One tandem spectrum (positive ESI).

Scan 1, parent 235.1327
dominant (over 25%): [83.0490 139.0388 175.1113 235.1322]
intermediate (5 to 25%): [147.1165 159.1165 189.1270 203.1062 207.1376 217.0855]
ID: Composition C14H19O3+; not identified further. Eluted at 261 s.
Peak assignments: m/z 83.0490 C5H7O+ loss of C9H12O2; m/z 139.0388 C7H7O3+ loss of C7H12; m/z 147.1165 C11H15+ loss of C3H4O3; m/z 159.1165 C12H15+ loss of C2H4O3; m/z 175.1113 C12H15O+ loss of C2H4O2; m/z 189.1270 C13H17O+ loss of CH2O2; m/z 203.1062 C13H15O2+ loss of CH4O; m/z 207.1376 C13H19O2+ loss of CO; m/z 235.1322 C14H19O3+ (precursor)

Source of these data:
Sample origin: Alternaria
MS platform: Q Exactive
Run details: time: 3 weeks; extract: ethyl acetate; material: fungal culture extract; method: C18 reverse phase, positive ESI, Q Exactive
Project: Chemical and Genetic Fungal Diversity
